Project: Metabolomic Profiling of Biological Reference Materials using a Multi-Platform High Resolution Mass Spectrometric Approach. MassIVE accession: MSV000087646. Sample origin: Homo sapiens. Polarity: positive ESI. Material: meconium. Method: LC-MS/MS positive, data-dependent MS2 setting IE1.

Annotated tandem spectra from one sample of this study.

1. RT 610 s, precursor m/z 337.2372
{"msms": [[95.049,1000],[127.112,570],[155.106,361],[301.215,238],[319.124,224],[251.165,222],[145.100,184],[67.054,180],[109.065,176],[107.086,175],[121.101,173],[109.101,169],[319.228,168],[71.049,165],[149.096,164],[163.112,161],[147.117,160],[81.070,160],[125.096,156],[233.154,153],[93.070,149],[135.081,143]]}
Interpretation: Ion formula C20H33O4+; adduct and structure open. Confidence 1.00.
Peak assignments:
  67.054 = C5H7+
  71.049 = C4H7O+
  81.070 = C6H9+
  93.070 = C7H9+
  95.049 = C6H7O+
  107.086 = C8H11+
  109.065 = C7H9O+
  109.101 = C8H13+
  121.101 = C9H13+
  125.096 = C8H13O+
  127.112 = C8H15O+
  135.081 = C9H11O+
  145.100 = C11H13+
  147.117 = C11H15+
  149.096 = C10H13O+
  155.106 = C9H15O2+
  163.112 = C11H15O+
  233.154 = C15H21O2+
  251.165 = C15H23O3+ loss of C5H10O
  301.215 = C20H29O2+ loss of 2 H2O
  319.228 = C20H31O3+ loss of H2O

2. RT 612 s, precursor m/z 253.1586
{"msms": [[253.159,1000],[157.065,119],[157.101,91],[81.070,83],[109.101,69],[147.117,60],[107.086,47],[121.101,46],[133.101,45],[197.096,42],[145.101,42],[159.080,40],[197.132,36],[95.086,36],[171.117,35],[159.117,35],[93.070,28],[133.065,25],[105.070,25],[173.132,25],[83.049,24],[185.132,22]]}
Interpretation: Ion formula C18H21O+; adduct and structure open. Confidence 1.00.
Peak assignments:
  81.070 = C6H9+
  83.049 = C5H7O+
  93.070 = C7H9+
  95.086 = C7H11+
  105.070 = C8H9+
  107.086 = C8H11+
  109.101 = C8H13+
  121.101 = C9H13+
  133.065 = C9H9O+
  133.101 = C10H13+
  145.101 = C11H13+
  147.117 = C11H15+
  157.065 = C11H9O+ loss of C7H12
  157.101 = C12H13+ loss of C6H8O
  159.080 = C11H11O+ loss of C7H10
  159.117 = C12H15+ loss of C6H6O
  171.117 = C13H15+ loss of C5H6O
  173.132 = C13H17+ loss of C5H4O
  185.132 = C14H17+ loss of C4H4O
  197.096 = C14H13O+ loss of C4H8
  197.132 = C15H17+ loss of C3H4O
  253.159 = C18H21O+ (precursor)

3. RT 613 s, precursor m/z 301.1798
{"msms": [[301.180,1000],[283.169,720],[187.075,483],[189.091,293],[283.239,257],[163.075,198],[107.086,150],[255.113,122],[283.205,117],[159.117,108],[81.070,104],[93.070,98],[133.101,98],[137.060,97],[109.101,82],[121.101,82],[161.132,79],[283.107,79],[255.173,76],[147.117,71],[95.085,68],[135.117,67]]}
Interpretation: Ion formula C19H25O3+; adduct and structure open. Confidence 1.00.
Peak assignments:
  81.070 = C6H9+
  93.070 = C7H9+
  95.085 = C7H11+
  107.086 = C8H11+
  109.101 = C8H13+
  121.101 = C9H13+
  133.101 = C10H13+
  135.117 = C10H15+
  137.060 = C8H9O2+
  147.117 = C11H15+
  159.117 = C12H15+
  161.132 = C12H17+
  163.075 = C10H11O2+
  187.075 = C12H11O2+
  189.091 = C12H13O2+
  255.173 = C18H23O+ loss of CH2O2
  283.169 = C19H23O2+ loss of H2O
  301.180 = C19H25O3+ (precursor)

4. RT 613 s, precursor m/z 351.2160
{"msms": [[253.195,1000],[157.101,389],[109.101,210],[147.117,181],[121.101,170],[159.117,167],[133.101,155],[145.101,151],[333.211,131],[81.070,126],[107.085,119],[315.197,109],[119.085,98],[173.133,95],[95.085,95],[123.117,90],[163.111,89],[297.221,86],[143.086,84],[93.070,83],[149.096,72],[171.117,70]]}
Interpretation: Likely formula C20H30O5 ([M+H]+, ion C20H31O5+). Confidence 0.81.
Peak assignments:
  81.070 = C6H9+
  93.070 = C7H9+
  95.085 = C7H11+
  107.085 = C8H11+
  109.101 = C8H13+
  119.085 = C9H11+
  121.101 = C9H13+
  123.117 = C9H15+
  133.101 = C10H13+
  143.086 = C11H11+
  145.101 = C11H13+
  147.117 = C11H15+
  149.096 = C10H13O+
  157.101 = C12H13+
  159.117 = C12H15+
  163.111 = C11H15O+
  171.117 = C13H15+
  173.133 = C13H17+
  253.195 = C19H25+ loss of CH6O5
  315.197 = C20H27O3+ loss of 2 H2O

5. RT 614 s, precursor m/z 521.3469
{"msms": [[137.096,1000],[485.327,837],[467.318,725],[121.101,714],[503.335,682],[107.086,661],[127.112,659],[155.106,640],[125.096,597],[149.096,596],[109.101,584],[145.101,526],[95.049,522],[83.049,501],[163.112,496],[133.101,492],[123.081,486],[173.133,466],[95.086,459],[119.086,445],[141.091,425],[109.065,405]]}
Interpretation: Ion formula C30H49O7+; adduct and structure open. Class: Prenol lipids. Confidence 1.00.
Peak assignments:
  83.049 = C5H7O+
  95.049 = C6H7O+
  95.086 = C7H11+
  107.086 = C8H11+
  109.065 = C7H9O+
  109.101 = C8H13+
  119.086 = C9H11+
  121.101 = C9H13+
  123.081 = C8H11O+
  125.096 = C8H13O+
  127.112 = C8H15O+
  133.101 = C10H13+
  137.096 = C9H13O+
  141.091 = C8H13O2+
  145.101 = C11H13+
  149.096 = C10H13O+
  155.106 = C9H15O2+
  163.112 = C11H15O+
  173.133 = C13H17+
  485.327 = C30H45O5+ loss of 2 H2O
  503.335 = C30H47O6+ loss of H2O

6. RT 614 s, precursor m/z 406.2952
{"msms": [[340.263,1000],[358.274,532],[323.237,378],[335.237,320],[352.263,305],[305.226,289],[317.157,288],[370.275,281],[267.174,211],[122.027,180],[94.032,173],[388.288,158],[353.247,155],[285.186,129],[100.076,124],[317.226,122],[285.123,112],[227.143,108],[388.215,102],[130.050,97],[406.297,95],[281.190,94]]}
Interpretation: Ion formula C24H40NO4+; adduct and structure open. Confidence 0.96.
Peak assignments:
  100.076 = C5H10NO+
  130.050 = C5H8NO3+
  305.226 = C23H29+
  317.226 = C24H29+ loss of H11NO4
  323.237 = C23H31O+ loss of CH9NO3
  335.237 = C24H31O+ loss of H9NO3
  340.263 = C23H34NO+ loss of CH6O3
  352.263 = C24H34NO+ loss of 3 H2O
  353.247 = C24H33O2+ loss of 2 H2O + NH3
  358.274 = C23H36NO2+ loss of CH4O2
  370.275 = C24H36NO2+ loss of 2 H2O
  406.297 = C24H40NO4+ (precursor)

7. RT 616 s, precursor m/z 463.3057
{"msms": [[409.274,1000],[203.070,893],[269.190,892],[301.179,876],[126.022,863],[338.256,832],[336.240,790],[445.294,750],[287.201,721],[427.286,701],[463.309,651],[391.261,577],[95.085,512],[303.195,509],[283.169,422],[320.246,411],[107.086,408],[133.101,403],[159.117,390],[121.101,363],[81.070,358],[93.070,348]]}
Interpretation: Ion formula C27H43O6+; adduct and structure open. Confidence 0.98.
Peak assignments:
  81.070 = C6H9+
  93.070 = C7H9+
  95.085 = C7H11+
  107.086 = C8H11+
  121.101 = C9H13+
  133.101 = C10H13+
  159.117 = C12H15+
  203.070 = C12H11O3+
  269.190 = C19H25O+
  287.201 = C19H27O2+
  301.179 = C19H25O3+
  303.195 = C19H27O3+
  409.274 = C27H37O3+ loss of 3 H2O
  445.294 = C27H41O5+ loss of H2O
  463.309 = C27H43O6+ (precursor)

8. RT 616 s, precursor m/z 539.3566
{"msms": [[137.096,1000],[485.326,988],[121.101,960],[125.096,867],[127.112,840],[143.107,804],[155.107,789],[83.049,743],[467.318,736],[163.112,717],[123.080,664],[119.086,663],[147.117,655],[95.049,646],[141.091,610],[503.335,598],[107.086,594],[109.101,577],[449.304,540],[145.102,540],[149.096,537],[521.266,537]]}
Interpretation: Tentative composition C30H51O8+. Another ion of the same compound would help confirm this. Confidence 0.84.
Peak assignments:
  83.049 = C5H7O+
  95.049 = C6H7O+
  107.086 = C8H11+
  109.101 = C8H13+
  119.086 = C9H11+
  121.101 = C9H13+
  123.080 = C8H11O+
  125.096 = C8H13O+
  127.112 = C8H15O+
  137.096 = C9H13O+
  141.091 = C8H13O2+
  143.107 = C8H15O2+
  145.102 = C11H13+
  147.117 = C11H15+
  149.096 = C10H13O+
  155.107 = C9H15O2+
  163.112 = C11H15O+
  449.304 = C30H41O3+ loss of H10O5
  485.326 = C30H45O5+ loss of 3 H2O
  503.335 = C30H47O6+ loss of 2 H2O

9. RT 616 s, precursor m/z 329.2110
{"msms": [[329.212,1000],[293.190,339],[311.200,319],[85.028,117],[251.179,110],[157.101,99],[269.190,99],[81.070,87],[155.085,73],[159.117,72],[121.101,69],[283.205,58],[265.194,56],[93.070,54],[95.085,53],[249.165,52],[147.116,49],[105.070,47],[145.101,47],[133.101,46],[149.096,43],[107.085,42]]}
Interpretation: Ion formula C21H29O3+; adduct and structure open. Confidence 0.99.
Peak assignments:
  81.070 = C6H9+
  85.028 = C4H5O2+
  93.070 = C7H9+
  95.085 = C7H11+
  105.070 = C8H9+
  107.085 = C8H11+
  121.101 = C9H13+
  133.101 = C10H13+
  145.101 = C11H13+
  147.116 = C11H15+
  149.096 = C10H13O+
  155.085 = C12H11+
  157.101 = C12H13+
  159.117 = C12H15+
  251.179 = C19H23+ loss of C2H6O3
  265.194 = C20H25+ loss of CH2O2 + H2O
  269.190 = C19H25O+ loss of C2H4O2
  283.205 = C20H27O+ loss of CH2O2
  293.190 = C21H25O+ loss of 2 H2O
  311.200 = C21H27O2+ loss of H2O
  329.212 = C21H29O3+ (precursor)

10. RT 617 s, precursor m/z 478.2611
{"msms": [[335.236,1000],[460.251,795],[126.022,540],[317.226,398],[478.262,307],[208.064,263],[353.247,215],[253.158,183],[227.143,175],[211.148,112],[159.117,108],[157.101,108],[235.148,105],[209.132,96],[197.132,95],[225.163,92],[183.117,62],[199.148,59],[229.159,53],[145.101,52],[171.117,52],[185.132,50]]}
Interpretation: Ion formula C26H40NO5S+; adduct and structure open. Class: Steroids and steroid derivatives. Confidence 1.00.
Peak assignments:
  126.022 = C2H8NO3S+
  145.101 = C11H13+
  157.101 = C12H13+
  159.117 = C12H15+
  171.117 = C13H15+
  183.117 = C14H15+
  185.132 = C14H17+
  197.132 = C15H17+
  199.148 = C15H19+
  208.064 = C7H14NO4S+
  209.132 = C16H17+
  211.148 = C16H19+
  225.163 = C17H21+
  227.143 = C16H19O+
  229.159 = C16H21O+
  235.148 = C18H19+
  253.158 = C18H21O+
  317.226 = C24H29+
  335.236 = C24H31O+
  353.247 = C24H33O2+
  460.251 = C26H38NO4S+ loss of H2O
  478.262 = C26H40NO5S+ (precursor)

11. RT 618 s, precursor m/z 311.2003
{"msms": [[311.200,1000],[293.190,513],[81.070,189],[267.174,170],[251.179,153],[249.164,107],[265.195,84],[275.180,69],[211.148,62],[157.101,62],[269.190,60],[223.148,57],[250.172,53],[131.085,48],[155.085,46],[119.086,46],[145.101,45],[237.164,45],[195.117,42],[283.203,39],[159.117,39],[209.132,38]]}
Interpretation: Ion formula C21H27O2+; adduct and structure open. Class: Steroids and steroid derivatives. Confidence 1.00.
Peak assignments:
  81.070 = C6H9+
  119.086 = C9H11+
  131.085 = C10H11+
  145.101 = C11H13+
  155.085 = C12H11+
  157.101 = C12H13+
  159.117 = C12H15+
  195.117 = C15H15+
  209.132 = C16H17+
  211.148 = C16H19+
  223.148 = C17H19+ loss of C4H8O2
  237.164 = C18H21+ loss of C3H6O2
  249.164 = C19H21+ loss of C2H6O2
  250.172 = C19H22+•
  251.179 = C19H23+ loss of C2H4O2
  265.195 = C20H25+ loss of CH2O2
  267.174 = C19H23O+ loss of C2H4O
  269.190 = C19H25O+ loss of C2H2O
  293.190 = C21H25O+ loss of H2O
  311.200 = C21H27O2+ (precursor)

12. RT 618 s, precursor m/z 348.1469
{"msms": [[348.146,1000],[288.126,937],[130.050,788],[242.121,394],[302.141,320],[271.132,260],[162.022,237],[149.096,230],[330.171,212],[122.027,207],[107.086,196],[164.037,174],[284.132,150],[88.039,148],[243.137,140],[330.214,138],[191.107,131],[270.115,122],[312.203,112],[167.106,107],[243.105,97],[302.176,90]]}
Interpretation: Ion formula C15H26NO6S+; adduct and structure open. Class: Carboxylic acids and derivatives. Confidence 0.91.
Peak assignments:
  88.039 = C3H6NO2+
  107.086 = C8H11+
  122.027 = C3H8NO2S+
  130.050 = C5H8NO3+
  149.096 = C10H13O+
  162.022 = C5H8NO3S+
  164.037 = C5H10NO3S+
  167.106 = C10H15O2+
  191.107 = C12H15O2+
  242.121 = C12H20NO2S+
  243.105 = C12H19O3S+
  270.115 = C13H20NO3S+ loss of C2H6O3
  284.132 = C14H22NO3S+ loss of CH2O2 + H2O
  288.126 = C13H22NO4S+ loss of C2H4O2
  302.141 = C14H24NO4S+ loss of CH2O2
  348.146 = C15H26NO6S+ (precursor)

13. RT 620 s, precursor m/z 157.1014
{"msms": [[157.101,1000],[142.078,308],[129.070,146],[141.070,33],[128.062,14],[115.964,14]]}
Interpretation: Ion formula C12H13+; adduct and structure open. Confidence 1.00.
Peak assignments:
  129.070 = C10H9+ loss of C2H4
  141.070 = C11H9+ loss of CH4
  142.078 = C11H10+•
  157.101 = C12H13+ (precursor)

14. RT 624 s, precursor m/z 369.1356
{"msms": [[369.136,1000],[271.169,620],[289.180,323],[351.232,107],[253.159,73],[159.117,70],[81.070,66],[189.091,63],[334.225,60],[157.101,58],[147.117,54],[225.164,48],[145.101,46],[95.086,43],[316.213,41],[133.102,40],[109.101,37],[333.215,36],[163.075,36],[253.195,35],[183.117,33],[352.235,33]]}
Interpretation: Ion C18H25O6S+; neutral C18H24O6S, RDBE 7; structure open.
Peak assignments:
  81.070 = C6H9+
  95.086 = C7H11+
  109.101 = C8H13+
  133.102 = C10H13+
  145.101 = C11H13+
  147.117 = C11H15+
  157.101 = C12H13+
  159.117 = C12H15+
  163.075 = C10H11O2+
  183.117 = C14H15+
  189.091 = C12H13O2+
  225.164 = C17H21+
  271.169 = C18H23O2+ loss of H2O4S
  289.180 = C18H25O3+ loss of SO3
  369.136 = C18H25O6S+ (precursor)

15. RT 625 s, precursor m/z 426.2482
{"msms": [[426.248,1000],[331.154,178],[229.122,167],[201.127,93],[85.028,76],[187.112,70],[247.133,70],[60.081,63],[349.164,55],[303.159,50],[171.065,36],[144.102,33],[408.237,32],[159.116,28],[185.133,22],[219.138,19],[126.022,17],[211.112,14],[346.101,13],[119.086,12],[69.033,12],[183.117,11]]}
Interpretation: Tentative composition C22H36NO7+. Confidence 0.88.
Peak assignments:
  60.081 = C3H10N+
  69.033 = C4H5O+
  85.028 = C4H5O2+
  119.086 = C9H11+
  144.102 = C7H14NO2+
  159.116 = C12H15+
  171.065 = C8H11O4+
  183.117 = C14H15+
  185.133 = C14H17+
  187.112 = C13H15O+
  201.127 = C14H17O+
  211.112 = C15H15O+
  219.138 = C14H19O2+
  229.122 = C15H17O2+
  247.133 = C15H19O3+
  331.154 = C19H23O5+ loss of C3H13NO2
  349.164 = C19H25O6+ loss of C3H11NO
  408.237 = C22H34NO6+ loss of H2O
  426.248 = C22H36NO7+ (precursor)

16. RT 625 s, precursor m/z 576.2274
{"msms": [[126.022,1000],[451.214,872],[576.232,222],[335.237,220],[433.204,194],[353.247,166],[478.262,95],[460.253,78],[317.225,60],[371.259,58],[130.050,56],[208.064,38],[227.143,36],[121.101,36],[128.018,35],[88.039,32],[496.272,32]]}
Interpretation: Ion formula C26H42NO9S2+; adduct and structure open. Class: Steroids and steroid derivatives. Confidence 1.00.
Peak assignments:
  126.022 = C2H8NO3S+
  130.050 = C5H8NO3+
  335.237 = C24H31O+
  353.247 = C24H33O2+
  371.259 = C24H35O3+
  433.204 = C24H33O5S+
  451.214 = C24H35O6S+
  460.253 = C22H38NO9+
  478.262 = C26H40NO5S+ loss of H2O4S
  576.232 = C26H42NO9S2+ (precursor)

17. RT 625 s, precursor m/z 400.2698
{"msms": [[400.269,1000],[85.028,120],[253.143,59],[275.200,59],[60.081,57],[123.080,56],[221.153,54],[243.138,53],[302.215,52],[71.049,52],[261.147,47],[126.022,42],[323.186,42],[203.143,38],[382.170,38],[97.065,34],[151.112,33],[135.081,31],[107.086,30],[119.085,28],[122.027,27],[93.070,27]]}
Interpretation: [M+H]+ of CAR 14:2;O2, C21H37NO6 (rule-based lipid annotation). Only the carbons, unsaturation and extra oxygens of the chain are known.
Peak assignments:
  60.081 = C3H10N+
  71.049 = C4H7O+
  85.028 = C4H5O2+
  93.070 = C7H9+
  97.065 = C6H9O+
  107.086 = C8H11+
  119.085 = C9H11+
  123.080 = C8H11O+
  135.081 = C9H11O+
  151.112 = C10H15O+
  203.143 = C14H19O+
  221.153 = C14H21O2+
  253.143 = C14H21O4+
  275.200 = C18H27O2+
  323.186 = C18H27O5+ loss of C3H11NO
  400.269 = C21H38NO6+ (precursor)

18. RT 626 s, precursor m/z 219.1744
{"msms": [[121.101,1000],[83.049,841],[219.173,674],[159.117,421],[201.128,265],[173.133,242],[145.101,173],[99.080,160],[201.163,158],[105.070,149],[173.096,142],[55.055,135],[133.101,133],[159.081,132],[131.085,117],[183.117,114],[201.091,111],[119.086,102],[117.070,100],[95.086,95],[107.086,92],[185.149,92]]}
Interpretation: Ion formula C15H23O+; adduct and structure open. Confidence 1.00.
Peak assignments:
  55.055 = C4H7+
  83.049 = C5H7O+
  95.086 = C7H11+
  99.080 = C6H11O+
  105.070 = C8H9+
  107.086 = C8H11+
  117.070 = C9H9+
  119.086 = C9H11+
  121.101 = C9H13+ loss of C6H10O
  131.085 = C10H11+ loss of C5H12O
  133.101 = C10H13+ loss of C5H10O
  145.101 = C11H13+ loss of C4H10O
  159.117 = C12H15+ loss of C3H8O
  173.133 = C13H17+ loss of C2H6O
  201.163 = C15H21+ loss of H2O
  219.173 = C15H23O+ (precursor)

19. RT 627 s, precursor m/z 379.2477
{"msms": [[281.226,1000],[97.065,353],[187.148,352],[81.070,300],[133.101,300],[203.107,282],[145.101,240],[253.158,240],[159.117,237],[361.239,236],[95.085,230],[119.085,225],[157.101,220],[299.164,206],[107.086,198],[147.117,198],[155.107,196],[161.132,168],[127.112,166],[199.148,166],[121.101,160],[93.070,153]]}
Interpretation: Level 4: C22H35O5+.
Peak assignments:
  81.070 = C6H9+
  93.070 = C7H9+
  95.085 = C7H11+
  97.065 = C6H9O+
  107.086 = C8H11+
  119.085 = C9H11+
  121.101 = C9H13+
  127.112 = C8H15O+
  133.101 = C10H13+
  145.101 = C11H13+
  147.117 = C11H15+
  155.107 = C9H15O2+
  157.101 = C12H13+
  159.117 = C12H15+
  161.132 = C12H17+
  187.148 = C14H19+
  199.148 = C15H19+
  203.107 = C13H15O2+
  281.226 = C21H29+ loss of CH6O5
  299.164 = C19H23O3+ loss of C3H12O2

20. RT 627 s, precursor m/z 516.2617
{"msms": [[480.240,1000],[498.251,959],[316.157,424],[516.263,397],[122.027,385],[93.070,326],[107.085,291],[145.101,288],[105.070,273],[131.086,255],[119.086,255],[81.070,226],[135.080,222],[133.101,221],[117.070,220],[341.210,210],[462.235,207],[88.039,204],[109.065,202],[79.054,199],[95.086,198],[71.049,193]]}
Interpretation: Ion formula C25H42NO8S+; adduct and structure open. Confidence 0.96.
Peak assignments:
  71.049 = C4H7O+
  79.054 = C6H7+
  81.070 = C6H9+
  88.039 = C3H6NO2+
  93.070 = C7H9+
  95.086 = C7H11+
  105.070 = C8H9+
  107.085 = C8H11+
  109.065 = C7H9O+
  117.070 = C9H9+
  119.086 = C9H11+
  122.027 = C3H8NO2S+
  131.086 = C10H11+
  133.101 = C10H13+
  135.080 = C9H11O+
  145.101 = C11H13+
  316.157 = C15H26NO4S+
  341.210 = C22H29O3+
  480.240 = C25H38NO6S+ loss of 2 H2O
  498.251 = C25H40NO7S+ loss of H2O
  516.263 = C25H42NO8S+ (precursor)

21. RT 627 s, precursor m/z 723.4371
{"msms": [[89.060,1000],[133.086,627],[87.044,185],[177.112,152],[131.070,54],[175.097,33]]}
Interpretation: Best structure, with high confidence: HO-PEG16-OH, OCCOCCOCCOCCOCCOCCOCCOCCOCCOCCOCCOCCOCCOCCOCCOCCO (C32H66O17, [M+H]+). Class: Organooxygen compounds. Confidence 0.95.
Peak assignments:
  87.044 = C4H7O2+
  89.060 = C4H9O2+ (*CCOCCO)
  131.070 = C6H11O3+
  133.086 = C6H13O3+ (*CCOCCOCCO)
  177.112 = C8H17O4+ (*CCOCCOCCOCCO)
Structure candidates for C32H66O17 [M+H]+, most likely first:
  HO-PEG16-OH, OCCOCCOCCOCCOCCOCCOCCOCCOCCOCCOCCOCCOCCOCCOCCOCCO 0.95
  something else 0.05

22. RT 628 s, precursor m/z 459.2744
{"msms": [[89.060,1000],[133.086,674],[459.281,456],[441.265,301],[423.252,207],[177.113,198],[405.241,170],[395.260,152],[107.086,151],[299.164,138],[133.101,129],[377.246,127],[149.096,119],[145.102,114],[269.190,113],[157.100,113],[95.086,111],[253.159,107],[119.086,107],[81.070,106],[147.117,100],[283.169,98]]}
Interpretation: Ion formula C27H39O6+; adduct and structure open. Confidence 0.95.
Peak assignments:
  81.070 = C6H9+
  95.086 = C7H11+
  107.086 = C8H11+
  119.086 = C9H11+
  133.101 = C10H13+
  145.102 = C11H13+
  147.117 = C11H15+
  149.096 = C10H13O+
  157.100 = C12H13+
  253.159 = C18H21O+
  269.190 = C19H25O+
  283.169 = C19H23O2+
  299.164 = C19H23O3+
  405.241 = C27H33O3+ loss of 3 H2O
  423.252 = C27H35O4+ loss of 2 H2O
  441.265 = C27H37O5+ loss of H2O

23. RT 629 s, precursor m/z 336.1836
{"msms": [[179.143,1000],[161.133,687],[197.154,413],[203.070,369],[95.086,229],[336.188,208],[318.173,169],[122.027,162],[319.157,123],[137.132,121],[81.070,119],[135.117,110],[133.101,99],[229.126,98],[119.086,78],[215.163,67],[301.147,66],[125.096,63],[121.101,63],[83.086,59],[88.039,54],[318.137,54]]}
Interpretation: Likely formula C15H29NO5S ([M+H]+, ion C15H30NO5S+). Confidence 0.95.
Peak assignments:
  81.070 = C6H9+
  83.086 = C6H11+
  88.039 = C3H6NO2+
  95.086 = C7H11+
  119.086 = C9H11+
  121.101 = C9H13+
  122.027 = C3H8NO2S+
  125.096 = C8H13O+
  133.101 = C10H13+
  135.117 = C10H15+
  137.132 = C10H17+
  161.133 = C12H17+
  179.143 = C12H19O+
  197.154 = C12H21O2+
  229.126 = C12H21O2S+
  301.147 = C15H25O4S+ loss of H2O + NH3
  318.173 = C15H28NO4S+ loss of H2O
  319.157 = C15H27O5S+ loss of NH3

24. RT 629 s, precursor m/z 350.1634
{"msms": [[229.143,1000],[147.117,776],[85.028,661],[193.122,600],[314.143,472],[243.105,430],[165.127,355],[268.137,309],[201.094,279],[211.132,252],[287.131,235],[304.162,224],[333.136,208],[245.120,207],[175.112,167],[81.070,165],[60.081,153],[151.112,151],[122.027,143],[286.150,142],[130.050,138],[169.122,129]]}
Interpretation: Likely formula C15H27NO6S ([M+H]+, ion C15H28NO6S+). Class: Carboxylic acids and derivatives. Confidence 0.98.
Peak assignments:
  60.081 = C3H10N+
  81.070 = C6H9+
  85.028 = C4H5O2+
  122.027 = C3H8NO2S+
  130.050 = C5H8NO3+
  147.117 = C11H15+
  151.112 = C10H15O+
  165.127 = C11H17O+
  169.122 = C10H17O2+
  175.112 = C12H15O+
  193.122 = C12H17O2+
  201.094 = C10H17O2S+
  211.132 = C12H19O3+
  229.143 = C12H21O4+
  243.105 = C12H19O3S+
  245.120 = C12H21O3S+
  268.137 = C14H22NO2S+ loss of CH6O4
  287.131 = C14H23O4S+ loss of CH5NO2
  314.143 = C15H24NO4S+ loss of 2 H2O
  333.136 = C15H25O6S+ loss of NH3
Structure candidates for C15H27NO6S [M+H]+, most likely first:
  NC(CSC(CCCCCCCCC(=O)O)CC(=O)O)C(=O)O (in silico) 0.10
  something else 0.90

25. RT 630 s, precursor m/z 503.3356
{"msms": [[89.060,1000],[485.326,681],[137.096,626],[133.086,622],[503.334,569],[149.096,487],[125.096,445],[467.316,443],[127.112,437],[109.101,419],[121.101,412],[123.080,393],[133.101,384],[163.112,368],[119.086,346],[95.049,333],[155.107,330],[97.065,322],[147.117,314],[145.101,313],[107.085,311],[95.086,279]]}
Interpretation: Ion formula C30H47O6+; adduct and structure open. Confidence 1.00.
Peak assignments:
  95.049 = C6H7O+
  95.086 = C7H11+
  97.065 = C6H9O+
  107.085 = C8H11+
  109.101 = C8H13+
  119.086 = C9H11+
  121.101 = C9H13+
  123.080 = C8H11O+
  125.096 = C8H13O+
  127.112 = C8H15O+
  133.101 = C10H13+
  137.096 = C9H13O+
  145.101 = C11H13+
  147.117 = C11H15+
  149.096 = C10H13O+
  155.107 = C9H15O2+
  163.112 = C11H15O+
  467.316 = C30H43O4+ loss of 2 H2O
  485.326 = C30H45O5+ loss of H2O
  503.334 = C30H47O6+ (precursor)
